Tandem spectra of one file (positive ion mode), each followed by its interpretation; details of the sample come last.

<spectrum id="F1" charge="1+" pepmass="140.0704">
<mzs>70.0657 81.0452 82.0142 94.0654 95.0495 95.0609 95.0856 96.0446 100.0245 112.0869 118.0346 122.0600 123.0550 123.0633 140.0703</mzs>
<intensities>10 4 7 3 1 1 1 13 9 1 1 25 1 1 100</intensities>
<assignment>"C4H8N+ (C3H2O2 lost)" "" "" "C6H8N+ (CH2O2 lost)" "" "" "" "C5H6NO+ (C2H4O lost)" "" "" "" "C7H8NO+ (H2O lost)" "" "" "C7H10NO2+ (precursor)"</assignment>
</spectrum>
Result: The ion is C7H10NO2+. It comes off at 1.4 min.
Possible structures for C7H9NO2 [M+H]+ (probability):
  0.16 1-(2-hydroxyethyl)pyridin-4-one, O=c1ccn(CCO)cc1
  0.84 something else

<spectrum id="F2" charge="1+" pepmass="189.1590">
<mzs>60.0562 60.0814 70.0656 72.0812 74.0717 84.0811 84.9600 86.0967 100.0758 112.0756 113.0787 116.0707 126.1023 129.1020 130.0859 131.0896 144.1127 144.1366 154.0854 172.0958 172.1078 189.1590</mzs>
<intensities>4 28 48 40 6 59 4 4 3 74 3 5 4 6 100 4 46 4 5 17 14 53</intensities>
<assignment>"" "C3H10N+ (C6H11NO2 lost)" "C4H8N+ (C5H13NO2 lost)" "C4H10N+ (C5H11NO2 lost)" "" "C5H10N+ (C4H11NO2 lost)" "" "" "" "C6H10NO+ (C3H11NO lost)" "" "C5H10NO2+ (C4H11N lost)" "" "C6H13N2O+ (C3H8O lost)" "C6H12NO2+ (C3H9N lost)" "" "" "" "" "" "" "C9H21N2O2+ (precursor)"</assignment>
</spectrum>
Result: The ion is C9H21N2O2+. It comes off at 1.4 min.
Possible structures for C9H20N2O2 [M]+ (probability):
  0.10 Nepsilon,nepsilon,nepsilon-trimethyllysine, C[N+](C)(C)CCCCC(N)C(=O)[O-]
  0.90 something else

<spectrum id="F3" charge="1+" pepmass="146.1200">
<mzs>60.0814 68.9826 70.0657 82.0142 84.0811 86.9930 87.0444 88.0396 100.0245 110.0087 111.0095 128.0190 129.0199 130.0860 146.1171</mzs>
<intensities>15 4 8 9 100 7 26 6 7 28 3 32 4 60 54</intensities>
<assignment>"C3H10N+ (C4H6O2 lost)" "" "C4H8N+ (C3H8O2 lost)" "" "C5H10N+ (C2H6O2 lost)" "" "C4H7O2+ (C3H9N lost)" "C3H6NO2+ (C4H10 lost)" "" "" "" "" "" "C6H12NO2+ (CH4 lost)" "C7H16NO2+ (precursor)"</assignment>
</spectrum>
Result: The ion is C7H16NO2+. It comes off at 1.3 min.

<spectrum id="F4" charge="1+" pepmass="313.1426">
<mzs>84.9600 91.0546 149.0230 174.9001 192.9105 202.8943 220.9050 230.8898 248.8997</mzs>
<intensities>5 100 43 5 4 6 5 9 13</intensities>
<assignment>"" "C7H7+" "C8H5O3+ (C11H16O lost)" "" "" "" "" "" ""</assignment>
</spectrum>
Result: Benzyl butyl phthalate, CCCCOC(=O)c1ccccc1C(=O)OCc1ccccc1 or a close isomer (C19H20O4, [M+H]+). Class: Benzene and substituted derivatives. It comes off at 1.1 min.
Possible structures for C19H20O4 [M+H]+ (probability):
  0.47 Benzyl butyl phthalate, CCCCOC(=O)c1ccccc1C(=O)OCc1ccccc1
  0.53 something else

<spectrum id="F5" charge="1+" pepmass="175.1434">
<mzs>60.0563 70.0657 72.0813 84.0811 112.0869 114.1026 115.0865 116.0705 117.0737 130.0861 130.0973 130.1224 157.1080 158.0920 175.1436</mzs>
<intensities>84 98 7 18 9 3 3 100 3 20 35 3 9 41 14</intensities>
<assignment>"" "C4H8N+ (C4H11NO2 lost)" "C4H10N+ (C4H9NO2 lost)" "" "" "" "C5H11N2O+ (C3H8O lost)" "C5H10NO2+ (C3H9N lost)" "" "" "" "" "" "" "C8H19N2O2+ (precursor)"</assignment>
</spectrum>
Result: Level 3: related to the [M+H]+ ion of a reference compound, CC(C)CC(NCCCCN)C(=O)O, with -C2H4 (-28.0313 Da). Ion C8H19N2O2+, neutral C8H18N2O2. The formula is firmer than the structure. It comes off at 1.3 min.

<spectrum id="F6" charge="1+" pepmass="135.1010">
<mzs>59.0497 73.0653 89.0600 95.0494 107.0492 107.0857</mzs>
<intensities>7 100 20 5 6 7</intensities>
<assignment>"C3H7O+ (C3H8O2 lost)" "C4H9O+ (C2H6O2 lost)" "C4H9O2+ (C2H6O lost)" "" "" ""</assignment>
</spectrum>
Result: The ion is C6H15O3+. Class: Organooxygen compounds. It comes off at 0.2 min.

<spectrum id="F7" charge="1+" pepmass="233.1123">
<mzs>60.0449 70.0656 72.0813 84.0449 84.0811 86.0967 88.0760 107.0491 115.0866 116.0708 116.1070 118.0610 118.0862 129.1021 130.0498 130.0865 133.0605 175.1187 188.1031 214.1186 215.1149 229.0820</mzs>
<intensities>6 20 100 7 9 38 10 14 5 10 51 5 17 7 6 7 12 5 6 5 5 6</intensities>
<assignment>"C2H6NO+ (C7H11NO4 lost)" "C4H8N+ (C5H9NO5 lost)" "C4H10N+ (C5H7NO5 lost)" "C4H6NO+ (C5H11NO4 lost)" "C5H10N+ (C4H7NO5 lost)" "C5H12N+ (C4H5NO5 lost)" "C4H10NO+ (C5H7NO4 lost)" "C7H7O+ (C2H10N2O4 lost)" "C5H11N2O+ (C4H6O4 lost)" "C5H10NO2+ (C4H7NO3 lost)" "C6H14NO+ (C3H3NO4 lost)" "" "C5H12NO2+ (C4H5NO3 lost)" "C6H13N2O+ (C3H4O4 lost)" "C5H8NO3+ (C4H9NO2 lost)" "C6H12NO2+ (C3H5NO3 lost)" "C4H9N2O3+ (C5H8O2 lost)" "" "" "" "" ""</assignment>
</spectrum>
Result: Tentative composition C9H17N2O5+. Another ion of the same compound would help confirm this. It comes off at 1.4 min.

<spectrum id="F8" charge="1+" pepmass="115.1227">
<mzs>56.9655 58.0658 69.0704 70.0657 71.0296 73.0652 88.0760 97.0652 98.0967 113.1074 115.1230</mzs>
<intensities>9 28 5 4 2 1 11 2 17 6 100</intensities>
<assignment>"" "C3H8N+ (C3H7N lost)" "C5H9+ (CH6N2 lost)" "C4H8N+ (C2H7N lost)" "" "" "" "" "C6H12N+ (NH3 lost)" "" "C6H15N2+ (precursor)"</assignment>
</spectrum>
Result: The ion is C6H15N2+. It comes off at 1.1 min.

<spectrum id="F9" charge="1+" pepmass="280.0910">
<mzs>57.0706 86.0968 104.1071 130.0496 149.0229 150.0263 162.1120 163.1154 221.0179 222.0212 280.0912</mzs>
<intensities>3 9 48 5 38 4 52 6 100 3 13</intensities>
<assignment>"" "C5H12N+ (C3H8NaO6P lost)" "C5H14NO+ choline" "C5H8NO3+ (C3H12NaO3P lost)" "" "" "C7H16NO3+ (CH4NaO3P lost)" "" "C5H11NaO6P+ from *CCOP(=O)([O-])OCC(O)CO" "" "C8H20NNaO6P+ (precursor)"</assignment>
</spectrum>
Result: [M+Na]+ of C8H20NO6P: Glycero-3-phosphocholine, C[N+](C)(C)CCOP(=O)([O-])OCC(O)CO. Class: Glycerophospholipids. It comes off at 1.4 min.
Possible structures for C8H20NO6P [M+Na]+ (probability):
  0.91 Glycero-3-phosphocholine, C[N+](C)(C)CCOP(=O)([O-])OCC(O)CO
  0.09 something else

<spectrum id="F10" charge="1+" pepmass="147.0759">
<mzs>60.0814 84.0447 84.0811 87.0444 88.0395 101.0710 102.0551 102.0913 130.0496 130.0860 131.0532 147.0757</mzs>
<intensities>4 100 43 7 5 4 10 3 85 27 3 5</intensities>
<assignment>"" "C4H6NO+ (CH5NO2 lost)" "" "" "" "C4H9N2O+ (CH2O2 lost)" "C4H8NO2+ (CH3NO lost)" "" "C5H8NO3+ (NH3 lost)" "" "" "C5H11N2O3+ (precursor)"</assignment>
</spectrum>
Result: Level 2: Glutamine | C5H10N2O3 | [M+H]+ | C(N)(CCC(=N)O)C(=O)O No standard was run, so an isomer is possible. (Organic acids and derivatives / Carboxylic acids and derivatives). It comes off at 1.4 min.

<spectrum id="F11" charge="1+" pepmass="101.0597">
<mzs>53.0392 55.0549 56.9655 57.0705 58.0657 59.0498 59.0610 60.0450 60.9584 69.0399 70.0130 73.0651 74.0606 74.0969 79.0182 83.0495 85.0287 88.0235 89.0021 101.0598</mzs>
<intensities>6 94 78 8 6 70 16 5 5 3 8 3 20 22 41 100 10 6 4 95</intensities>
<assignment>"C4H5+ (CH4O2 lost)" "C4H7+ (CH2O2 lost)" "" "C4H9+ (CO2 lost)" "" "C3H7O+ (C2H2O lost)" "" "" "" "" "" "" "" "" "" "C5H7O+ (H2O lost)" "C4H5O2+ (CH4 lost)" "" "" "C5H9O2+ (precursor)"</assignment>
</spectrum>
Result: C5H9O2+; most likely C5H8O2 as [M+H]+. No structure assigned. It comes off at 0.0 min.
Possible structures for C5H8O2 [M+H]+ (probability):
  0.19 Acetylacetone, CC(=O)CC(C)=O
  0.10 4-Oxopentanal, CC(=O)CCC=O
  0.09 Glutaraldehyde, O=CCCCC=O
  0.62 something else

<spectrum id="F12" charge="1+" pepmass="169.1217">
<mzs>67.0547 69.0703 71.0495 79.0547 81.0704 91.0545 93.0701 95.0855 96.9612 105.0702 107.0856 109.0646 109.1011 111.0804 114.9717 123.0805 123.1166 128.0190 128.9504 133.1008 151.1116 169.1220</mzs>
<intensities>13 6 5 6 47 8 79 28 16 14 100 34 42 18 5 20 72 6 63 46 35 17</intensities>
<assignment>"C5H7+ (C5H10O2 lost)" "C5H9+ (C5H8O2 lost)" "C4H7O+ (C6H10O lost)" "C6H7+ (C4H10O2 lost)" "C6H9+ (C4H8O2 lost)" "C7H7+ (C3H10O2 lost)" "C7H9+ (C3H8O2 lost)" "C7H11+ (C3H6O2 lost)" "" "C8H9+ (C2H8O2 lost)" "C8H11+ (C2H6O2 lost)" "C7H9O+ (C3H8O lost)" "C8H13+ (C2H4O2 lost)" "C7H11O+ (C3H6O lost)" "" "C8H11O+ (C2H6O lost)" "C9H15+ (CH2O2 lost)" "" "" "C10H13+ (2 H2O lost)" "C10H15O+ (H2O lost)" "C10H17O2+ (precursor)"</assignment>
</spectrum>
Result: C10H17O2+; most likely C10H16O2 as [M+H]+. No structure assigned. It comes off at 0.7 min.

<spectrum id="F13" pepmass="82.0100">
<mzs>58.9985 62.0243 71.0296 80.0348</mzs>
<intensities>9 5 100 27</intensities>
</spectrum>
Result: Unknown. It comes off at 1.1 min.

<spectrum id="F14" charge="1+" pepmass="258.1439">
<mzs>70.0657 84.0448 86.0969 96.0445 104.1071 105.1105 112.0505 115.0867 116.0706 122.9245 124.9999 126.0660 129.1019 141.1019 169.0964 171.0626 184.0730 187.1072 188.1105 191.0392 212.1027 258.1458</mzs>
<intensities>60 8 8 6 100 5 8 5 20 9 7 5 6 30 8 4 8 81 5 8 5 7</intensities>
<assignment>"C4H8N+ (C7H12N2O4 lost)" "C4H6NO+ (C7H14N2O3 lost)" "C5H12N+ (C6H8N2O4 lost)" "C5H6NO+ (C6H14N2O3 lost)" "C5H14NO+ (C6H6N2O3 lost)" "" "C4H6N3O+ (C7H14O3 lost)" "C5H11N2O+ (C6H9NO3 lost)" "C5H10NO2+ (C6H10N2O2 lost)" "" "" "C5H8N3O+ (C6H12O3 lost)" "C6H13N2O+ (C5H7NO3 lost)" "C7H13N2O+ (C4H7NO3 lost)" "C8H13N2O2+ (C3H7NO2 lost)" "" "" "C8H15N2O3+ (C3H5NO lost)" "" "" "C9H14N3O3+ (C2H6O lost)" "C11H20N3O4+ (precursor)"</assignment>
</spectrum>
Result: C11H20N3O4+; most likely C11H19N3O4 as [M+H]+. No structure assigned. It comes off at 1.4 min.
Possible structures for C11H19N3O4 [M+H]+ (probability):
  0.05 Ala-Pro-Ala, CC(N)C(=O)N1CCCC1C(=O)NC(C)C(=O)O
  0.05 Ala-Ala-Pro, CC(N)C(=O)NC(C)C(=O)N1CCCC1C(=O)O
  0.90 something else

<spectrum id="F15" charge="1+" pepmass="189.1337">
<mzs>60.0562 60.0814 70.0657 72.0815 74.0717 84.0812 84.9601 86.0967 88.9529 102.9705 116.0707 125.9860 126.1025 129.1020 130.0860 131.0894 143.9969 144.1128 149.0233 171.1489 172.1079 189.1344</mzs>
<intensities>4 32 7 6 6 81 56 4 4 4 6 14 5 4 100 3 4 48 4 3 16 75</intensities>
<assignment>"" "C3H10N+ (C4H7N3O2 lost)" "C4H8N+ (C3H9N3O2 lost)" "C4H10N+ (C3H7N3O2 lost)" "" "C5H10N+ (C2H7N3O2 lost)" "" "C5H12N+ (C2H5N3O2 lost)" "" "" "C5H10NO2+ (C2H7N3 lost)" "" "C6H12N3+ (CH5NO2 lost)" "C6H13N2O+ (CH4N2O lost)" "C6H12NO2+ (CH5N3 lost)" "" "" "C6H14N3O+ (CH3NO lost)" "" "" "C7H14N3O2+ (NH3 lost)" "C7H17N4O2+ (precursor)"</assignment>
</spectrum>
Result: The ion is C7H17N4O2+. Class: Carboxylic acids and derivatives. It comes off at 1.2 min.

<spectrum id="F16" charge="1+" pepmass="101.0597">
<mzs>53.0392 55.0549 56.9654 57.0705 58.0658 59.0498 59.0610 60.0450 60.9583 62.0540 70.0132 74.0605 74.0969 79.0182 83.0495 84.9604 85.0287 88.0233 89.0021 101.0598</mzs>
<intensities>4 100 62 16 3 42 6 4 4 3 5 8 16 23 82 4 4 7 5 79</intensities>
<assignment>"" "C4H7+ (CH2O2 lost)" "" "C4H9+ (CO2 lost)" "" "C3H7O+ (C2H2O lost)" "" "" "" "" "" "" "" "" "C5H7O+ (H2O lost)" "" "C4H5O2+ (CH4 lost)" "" "" "C5H9O2+ (precursor)"</assignment>
</spectrum>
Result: C5H9O2+; most likely C5H8O2 as [M+H]+. No structure assigned. It comes off at 0.6 min.
Possible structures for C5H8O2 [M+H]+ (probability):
  0.19 Acetylacetone, CC(=O)CC(C)=O
  0.10 4-Oxopentanal, CC(=O)CCC=O
  0.09 Glutaraldehyde, O=CCCCC=O
  0.62 something else

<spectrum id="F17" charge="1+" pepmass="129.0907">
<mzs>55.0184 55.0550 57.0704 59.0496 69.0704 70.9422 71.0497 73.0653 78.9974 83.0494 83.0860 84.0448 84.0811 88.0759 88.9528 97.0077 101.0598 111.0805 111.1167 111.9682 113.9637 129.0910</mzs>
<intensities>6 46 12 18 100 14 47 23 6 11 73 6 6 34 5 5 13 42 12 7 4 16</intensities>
<assignment>"C3H3O+ (C4H10O lost)" "C4H7+ (C3H6O2 lost)" "C4H9+ (C3H4O2 lost)" "C3H7O+ (C4H6O lost)" "C5H9+ (C2H4O2 lost)" "" "C4H7O+ (C3H6O lost)" "C4H9O+ (C3H4O lost)" "" "C5H7O+ (C2H6O lost)" "C6H11+ (CH2O2 lost)" "" "" "" "" "" "C5H9O2+ (C2H4 lost)" "C7H11O+ (H2O lost)" "" "" "" "C7H13O2+ (precursor)"</assignment>
</spectrum>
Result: C7H13O2+; most likely C7H12O2 as [M+H]+. No structure assigned. It comes off at 0.7 min.

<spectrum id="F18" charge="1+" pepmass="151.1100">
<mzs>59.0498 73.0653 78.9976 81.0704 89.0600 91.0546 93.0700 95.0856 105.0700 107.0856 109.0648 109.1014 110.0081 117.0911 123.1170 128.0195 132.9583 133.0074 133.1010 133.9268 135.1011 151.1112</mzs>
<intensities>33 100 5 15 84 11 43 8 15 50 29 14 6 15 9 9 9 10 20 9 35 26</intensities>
<assignment>"C3H7O+ (C7H8 lost)" "C4H9O+ (C6H6 lost)" "" "C6H9+ (C4H6O lost)" "" "C7H7+ (C3H8O lost)" "C7H9+ (C3H6O lost)" "C7H11+ (C3H4O lost)" "C8H9+ (C2H6O lost)" "C8H11+ (C2H4O lost)" "C7H9O+ (C3H6 lost)" "C8H13+ (C2H2O lost)" "" "" "C9H15+ (CO lost)" "" "" "" "C10H13+ (H2O lost)" "" "" "C10H15O+ (precursor)"</assignment>
</spectrum>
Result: The ion is C10H15O+. It comes off at 0.6 min.

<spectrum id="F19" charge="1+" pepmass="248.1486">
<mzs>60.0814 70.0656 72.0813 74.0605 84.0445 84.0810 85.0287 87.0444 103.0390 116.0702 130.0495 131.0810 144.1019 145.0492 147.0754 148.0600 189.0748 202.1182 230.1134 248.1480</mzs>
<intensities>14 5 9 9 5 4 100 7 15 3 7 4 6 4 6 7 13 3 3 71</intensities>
<assignment>"C3H10N+ (C8H12O5 lost)" "C4H8N+ (C7H14O5 lost)" "C4H10N+ (C7H12O5 lost)" "C3H8NO+ (C8H14O4 lost)" "C4H6NO+ (C7H16O4 lost)" "C5H10N+ (C6H12O5 lost)" "C4H5O2+ (C7H17NO3 lost)" "C4H7O2+ (C7H15NO3 lost)" "C4H7O3+ (C7H15NO2 lost)" "" "C5H8NO3+ (C6H14O2 lost)" "" "C7H14NO2+ (C4H8O3 lost)" "" "" "C5H10NO4+ (C6H12O lost)" "C8H13O5+ (C3H9N lost)" "" "" "C11H22NO5+ (precursor)"</assignment>
</spectrum>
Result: CAR 4:0;O, C11H21NO5, [M+H]+; acylcarnitine by its class-specific fragments. It comes off at 1.4 min.

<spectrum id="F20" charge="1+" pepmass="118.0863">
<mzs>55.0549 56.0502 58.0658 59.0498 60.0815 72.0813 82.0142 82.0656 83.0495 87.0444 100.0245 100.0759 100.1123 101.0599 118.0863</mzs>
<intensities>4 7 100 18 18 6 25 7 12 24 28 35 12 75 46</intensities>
<assignment>"C4H7+ (CH5NO2 lost)" "C3H6N+ (C2H6O2 lost)" "C3H8N+ (C2H4O2 lost)" "C3H7O+ (C2H5NO lost)" "C3H10N+ (C2H2O2 lost)" "C4H10N+ (CH2O2 lost)" "" "C5H8N+ (2 H2O lost)" "C5H7O+ (H2O + NH3 lost)" "C4H7O2+ (CH5N lost)" "" "C5H10NO+ (H2O lost)" "" "C5H9O2+ (NH3 lost)" "C5H12NO2+ (precursor)"</assignment>
</spectrum>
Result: The ion is C5H12NO2+. It comes off at 1.4 min.

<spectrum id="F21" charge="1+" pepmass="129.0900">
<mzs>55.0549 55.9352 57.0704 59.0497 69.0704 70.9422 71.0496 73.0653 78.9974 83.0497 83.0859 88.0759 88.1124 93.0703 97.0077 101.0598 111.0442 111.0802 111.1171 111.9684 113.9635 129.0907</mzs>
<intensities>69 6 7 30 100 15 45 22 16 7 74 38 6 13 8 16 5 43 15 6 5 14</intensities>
<assignment>"C4H7+ (C3H6O2 lost)" "" "C4H9+ (C3H4O2 lost)" "C3H7O+ (C4H6O lost)" "C5H9+ (C2H4O2 lost)" "" "C4H7O+ (C3H6O lost)" "C4H9O+ (C3H4O lost)" "" "C5H7O+ (C2H6O lost)" "C6H11+ (CH2O2 lost)" "" "" "C7H9+ (2 H2O lost)" "" "C5H9O2+ (C2H4 lost)" "" "C7H11O+ (H2O lost)" "" "" "" "C7H13O2+ (precursor)"</assignment>
</spectrum>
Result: C7H13O2+; most likely C7H12O2 as [M+H]+. No structure assigned. It comes off at 0.2 min.

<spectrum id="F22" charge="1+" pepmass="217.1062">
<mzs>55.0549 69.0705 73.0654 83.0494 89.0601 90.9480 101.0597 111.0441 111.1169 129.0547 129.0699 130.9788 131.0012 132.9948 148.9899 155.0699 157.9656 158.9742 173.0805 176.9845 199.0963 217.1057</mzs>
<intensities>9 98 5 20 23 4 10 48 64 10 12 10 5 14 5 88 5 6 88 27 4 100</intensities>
<assignment>"C4H7+ (C6H10O5 lost)" "C5H9+ (C5H8O5 lost)" "C4H9O+ (C6H8O4 lost)" "C5H7O+ (C5H10O4 lost)" "C4H9O2+ (C6H8O3 lost)" "" "C5H9O2+ (C5H8O3 lost)" "C6H7O2+ (C4H10O3 lost)" "C8H15+ (C2H2O5 lost)" "C6H9O3+ (C4H8O2 lost)" "" "" "" "" "" "C8H11O3+ (C2H6O2 lost)" "" "" "C8H13O4+ (C2H4O lost)" "" "C10H15O4+ (H2O lost)" "C10H17O5+ (precursor)"</assignment>
</spectrum>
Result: C10H17O5+; most likely C10H16O5 as [M+H]+. No structure assigned. It comes off at 0.2 min.
Possible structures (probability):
  0.30 Lactone G (AA-DEG), O=C1CCCCC(=O)OCCOCCO1 as [M+H]+
  0.10 bis(2-hydroxyethyl) hexanedioate, O=C(CCCCC(=O)OCCO)OCCO as [M+H-H2O]+
  0.03 6-[2-(2-hydroxyethoxy)ethoxy]-6-oxohexanoic acid, O=C(O)CCCCC(=O)OCCOCCO as [M+H-H2O]+
  0.57 something else

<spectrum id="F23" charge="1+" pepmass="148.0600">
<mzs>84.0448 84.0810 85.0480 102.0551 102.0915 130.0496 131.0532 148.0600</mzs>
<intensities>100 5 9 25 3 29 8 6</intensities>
<assignment>"C4H6NO+ (CH2O2 + H2O lost)" "" "" "C4H8NO2+ (CH2O2 lost)" "" "C5H8NO3+ (H2O lost)" "" "C5H10NO4+ (precursor)"</assignment>
</spectrum>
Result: C5H9NO4, seen as [M+H]+. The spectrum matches glutamic acid, O=C(O)C(N)CCC(=O)O (MSI level 2). No standard was run, so an isomer is possible. (Organic acids and derivatives > Carboxylic acids and derivatives). It comes off at 1.4 min.

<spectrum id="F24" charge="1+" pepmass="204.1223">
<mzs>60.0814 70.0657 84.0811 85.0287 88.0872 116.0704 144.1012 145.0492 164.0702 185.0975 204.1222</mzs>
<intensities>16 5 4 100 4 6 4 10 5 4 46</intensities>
<assignment>"C3H10N+ protonated trimethylamine" "" "" "C4H5O2+ acylcarnitine marker" "" "" "C7H14NO2+ (C2H4O2 lost)" "C6H9O4+ from *CC(CC(=O)O)OC(C)=O" "" "" "C9H18NO4+ (precursor)"</assignment>
</spectrum>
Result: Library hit: Acetylcarnitine; C9H18NO4; [M]+; CC(=O)OC(CC(=O)O)C[N+](C)(C)C. Stereochemistry is not determined. Class: Lipids and lipid-like molecules / Fatty Acyls. It comes off at 1.3 min.

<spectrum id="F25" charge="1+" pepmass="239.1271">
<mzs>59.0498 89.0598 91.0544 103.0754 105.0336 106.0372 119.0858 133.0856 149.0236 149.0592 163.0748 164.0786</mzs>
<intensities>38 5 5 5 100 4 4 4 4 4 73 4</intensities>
<assignment>"C3H7O+ (C10H12O3 lost)" "C4H9O2+ (C9H10O2 lost)" "C7H7+ (C6H12O4 lost)" "C5H11O2+ (C8H8O2 lost)" "C7H5O+ (C6H14O3 lost)" "" "" "" "" "C9H9O2+ (C4H10O2 lost)" "C10H11O2+ (C3H8O2 lost)" ""</assignment>
</spectrum>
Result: C13H19O4+; most likely C13H18O4 as [M+H]+. No structure assigned. It comes off at 0.7 min.
Possible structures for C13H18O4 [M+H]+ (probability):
  0.14 2-[2-(2-methoxyethoxy)ethoxy]-1-phenylethanone, COCCOCCOCC(=O)c1ccccc1
  0.09 1-(2-hydroxypropoxy)propan-2-yl benzoate, CC(O)COCC(C)OC(=O)c1ccccc1
  0.77 something else

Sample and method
Listed for the study as a whole: Bacteria, Fungi
MS platform: Q Exactive Plus
Study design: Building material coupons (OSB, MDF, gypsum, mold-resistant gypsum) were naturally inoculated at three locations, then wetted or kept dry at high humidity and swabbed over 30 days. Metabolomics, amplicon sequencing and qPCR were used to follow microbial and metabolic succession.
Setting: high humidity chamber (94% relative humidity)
Material: building material coupon swab
Data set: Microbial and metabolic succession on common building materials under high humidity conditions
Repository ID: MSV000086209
